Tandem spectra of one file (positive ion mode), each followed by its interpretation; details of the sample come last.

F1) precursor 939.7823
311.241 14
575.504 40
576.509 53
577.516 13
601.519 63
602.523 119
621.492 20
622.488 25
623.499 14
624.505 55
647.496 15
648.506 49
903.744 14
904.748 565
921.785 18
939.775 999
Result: Not annotated. Observed at 9.1 min.

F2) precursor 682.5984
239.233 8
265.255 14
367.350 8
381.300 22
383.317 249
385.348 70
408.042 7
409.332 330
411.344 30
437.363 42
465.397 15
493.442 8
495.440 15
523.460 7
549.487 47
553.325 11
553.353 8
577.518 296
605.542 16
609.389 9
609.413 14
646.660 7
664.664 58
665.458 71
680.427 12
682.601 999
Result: triacylglycerol; TG 38:1; C41H76O6; [M+NH4]+. Observed at 8.8 min.
Peak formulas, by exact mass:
- 381.300: C23H41O4+
- 383.317: C23H43O4+
- 409.332: C25H45O4+
- 437.363: C27H49O4+
- 495.440: C31H59O4+
- 549.487: C35H65O4+
- 577.518: C37H69O4+
- 682.601: C41H80NO6+ precursor

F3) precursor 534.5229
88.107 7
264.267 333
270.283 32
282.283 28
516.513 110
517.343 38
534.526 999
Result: Lipid: Cer 18:1;O2/17:0 (C35H69NO3, [M+H-H2O]+). Double-bond positions are not determined. Observed at 8.5 min.
Peak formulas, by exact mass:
- 516.513: C35H66NO+ (H2O lost)
- 534.526: C35H68NO2+ precursor

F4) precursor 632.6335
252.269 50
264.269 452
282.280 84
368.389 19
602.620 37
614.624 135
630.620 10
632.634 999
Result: Ion formula C42H82NO2+; adduct and structure open. (p = 1.00). Observed at 8.9 min.
Peak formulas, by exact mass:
- 252.269: C17H34N+
- 264.269: C18H34N+
- 282.280: C18H36NO+
- 368.389: C24H50NO+
- 602.620: C41H80NO+ (CH2O lost)
- 614.624: C42H80NO+ (H2O lost)
- 632.634: C42H82NO2+ precursor

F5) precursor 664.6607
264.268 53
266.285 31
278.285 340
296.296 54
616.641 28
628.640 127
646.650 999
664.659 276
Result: Likely formula C43H85NO3 ([M+H]+, ion C43H86NO3+). (p = 0.99). Observed at 9.0 min.
Peak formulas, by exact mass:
- 264.268: C18H34N+
- 278.285: C19H36N+
- 296.296: C19H38NO+
- 628.640: C43H82NO+ (2 H2O lost)
- 646.650: C43H84NO2+ (H2O lost)
- 664.659: C43H86NO3+ precursor

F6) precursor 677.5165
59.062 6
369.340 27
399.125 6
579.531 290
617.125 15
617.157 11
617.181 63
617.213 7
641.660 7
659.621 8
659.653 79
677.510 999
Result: Unknown. Observed at 8.7 min.

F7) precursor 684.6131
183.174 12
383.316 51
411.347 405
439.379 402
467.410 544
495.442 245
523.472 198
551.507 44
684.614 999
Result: triacylglycerol; TG 38:0; C41H78O6; [M+NH4]+. Observed at 9.1 min.
Peak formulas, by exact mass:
- 383.316: C23H43O4+
- 411.347: C25H47O4+
- 439.379: C27H51O4+
- 467.410: C29H55O4+
- 495.442: C31H59O4+
- 523.472: C33H63O4+
- 684.614: C41H82NO6+ precursor

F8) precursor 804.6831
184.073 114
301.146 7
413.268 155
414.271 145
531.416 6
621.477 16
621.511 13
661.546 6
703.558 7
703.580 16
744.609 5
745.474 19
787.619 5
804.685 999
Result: Lipid: PC O-38:0 (C46H94NO7P, [M+H]+). Observed at 8.7 min.
Peak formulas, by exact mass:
- 184.073: C5H15NO4P+
- 804.685: C46H95NO7P+ precursor

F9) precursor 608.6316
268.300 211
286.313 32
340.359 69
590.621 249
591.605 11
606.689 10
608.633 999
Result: Likely formula C40H81NO2 ([M+H]+, ion C40H82NO2+). (p = 1.00). Observed at 8.9 min.
Chance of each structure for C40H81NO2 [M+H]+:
- N-[(2S,3R)-3-hydroxyoctadecan-2-yl]docosanamide, CCCCCCCCCCCCCCCCCCCCCC(=O)NC(C)C(O)CCCCCCCCCCCCCCC 30%
- CCCCCCCCCCCCCCCCCCCCCC(=O)NC(CO)CCCCCCCCCCCCCCCC (in silico) 5%
- not listed 65%
Peak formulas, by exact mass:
- 268.300: C18H38N+
- 340.359: C22H46NO+
- 590.621: C40H80NO+ (H2O lost)
- 591.605: C40H79O2+ (NH3 lost)
- 608.633: C40H82NO2+ precursor

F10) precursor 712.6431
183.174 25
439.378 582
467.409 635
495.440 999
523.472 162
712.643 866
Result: [M+NH4]+ of TG 40:0, C43H82O6 (rule-based lipid annotation). Observed at 9.4 min.
Peak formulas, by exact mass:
- 439.378: C27H51O4+
- 467.409: C29H55O4+
- 495.440: C31H59O4+
- 523.472: C33H63O4+
- 712.643: C43H86NO6+ precursor

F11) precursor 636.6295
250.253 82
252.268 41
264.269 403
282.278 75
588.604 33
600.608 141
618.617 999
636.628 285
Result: [M+H]+ of Cer 18:1;O2/23:0, C41H81NO3 (rule-based lipid annotation). Double-bond positions are not determined. Observed at 8.7 min.
Peak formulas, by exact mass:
- 250.253: C17H32N+
- 252.268: C17H34N+
- 264.269: C18H34N+
- 282.278: C18H36NO+
- 600.608: C41H78NO+ (2 H2O lost)
- 618.617: C41H80NO2+ (H2O lost)
- 636.628: C41H82NO3+ precursor

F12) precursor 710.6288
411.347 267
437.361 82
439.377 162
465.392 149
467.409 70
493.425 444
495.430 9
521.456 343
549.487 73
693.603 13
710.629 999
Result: Lipid: TG 40:1 (C43H80O6, [M+NH4]+). Only the total of carbons and double bonds is known. Observed at 9.1 min.
Peak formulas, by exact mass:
- 411.347: C25H47O4+
- 437.361: C27H49O4+
- 439.377: C27H51O4+
- 465.392: C29H53O4+
- 467.409: C29H55O4+
- 493.425: C31H57O4+
- 521.456: C33H61O4+
- 549.487: C35H65O4+
- 710.629: C43H84NO6+ precursor

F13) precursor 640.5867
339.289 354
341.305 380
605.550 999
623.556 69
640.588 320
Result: Head-group and chain ions give diacylglycerol: DG 18:0_18:1, C39H74O5, [M+NH4]+. Double-bond positions are not determined. Observed at 8.4 min.
Peak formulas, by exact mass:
- 339.289: C21H39O3+
- 341.305: C21H41O3+
- 605.550: C39H73O4+ (H2O + NH3 lost)
- 640.588: C39H78NO5+ precursor

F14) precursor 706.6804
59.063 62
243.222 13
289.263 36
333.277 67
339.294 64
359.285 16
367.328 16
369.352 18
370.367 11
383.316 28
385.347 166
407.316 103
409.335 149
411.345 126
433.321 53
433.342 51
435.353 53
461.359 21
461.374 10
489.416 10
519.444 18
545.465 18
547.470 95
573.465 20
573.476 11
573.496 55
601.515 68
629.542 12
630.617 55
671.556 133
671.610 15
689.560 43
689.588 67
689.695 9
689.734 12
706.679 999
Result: No confident match or formula. Observed at 8.6 min.

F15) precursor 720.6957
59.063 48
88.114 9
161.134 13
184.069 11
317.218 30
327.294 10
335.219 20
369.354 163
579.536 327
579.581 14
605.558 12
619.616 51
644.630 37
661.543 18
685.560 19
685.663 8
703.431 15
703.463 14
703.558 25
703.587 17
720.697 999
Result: Unassigned. Observed at 8.6 min.

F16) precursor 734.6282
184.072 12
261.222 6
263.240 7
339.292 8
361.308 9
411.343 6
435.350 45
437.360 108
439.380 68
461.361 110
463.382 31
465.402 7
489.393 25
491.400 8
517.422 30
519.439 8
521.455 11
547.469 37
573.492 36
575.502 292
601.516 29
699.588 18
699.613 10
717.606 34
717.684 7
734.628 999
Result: [M+NH4]+ of TG 42:3, C45H80O6 (rule-based lipid annotation). Only the total of carbons and double bonds is known. Observed at 9.0 min.
Peak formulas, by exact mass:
- 435.350: C27H47O4+
- 437.360: C27H49O4+
- 439.380: C27H51O4+
- 461.361: C29H49O4+
- 489.393: C31H53O4+
- 573.492: C37H65O4+
- 575.502: C37H67O4+
- 717.606: C45H81O6+ (NH3 lost)
- 734.628: C45H84NO6+ precursor

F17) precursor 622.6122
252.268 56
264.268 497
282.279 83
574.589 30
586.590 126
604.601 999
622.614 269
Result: Fragments are those of a ceramide. Mass fits Cer 18:1;O2/22:0, C40H79NO3, as [M+H]+. Double-bond positions are not determined. Observed at 8.4 min.
Peak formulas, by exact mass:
- 252.268: C17H34N+
- 264.268: C18H34N+
- 282.279: C18H36NO+
- 586.590: C40H76NO+ (2 H2O lost)
- 604.601: C40H78NO2+ (H2O lost)
- 622.614: C40H80NO3+ precursor

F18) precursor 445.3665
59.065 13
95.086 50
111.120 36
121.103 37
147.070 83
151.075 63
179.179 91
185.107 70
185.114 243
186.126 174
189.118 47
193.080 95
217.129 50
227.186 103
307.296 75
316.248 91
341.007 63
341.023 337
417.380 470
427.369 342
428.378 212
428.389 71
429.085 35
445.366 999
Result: Unassigned. Observed at 8.7 min.

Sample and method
Study design: Plasma from patients in an intensive weight management clinic was profiled by untargeted metabolomics. Patients differed in glycemic status (normoglycemic, pre-diabetic, diabetic) and in the presence of neuropathy. The design supports comparing these groups.
Run details: run type: pooled QC; method: reversed-phase LC-MS QTOF positive mode
Study: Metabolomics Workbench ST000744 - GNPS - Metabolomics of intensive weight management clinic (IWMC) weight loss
Tags: Metabolomics Workbench, ST000744, MS analysis
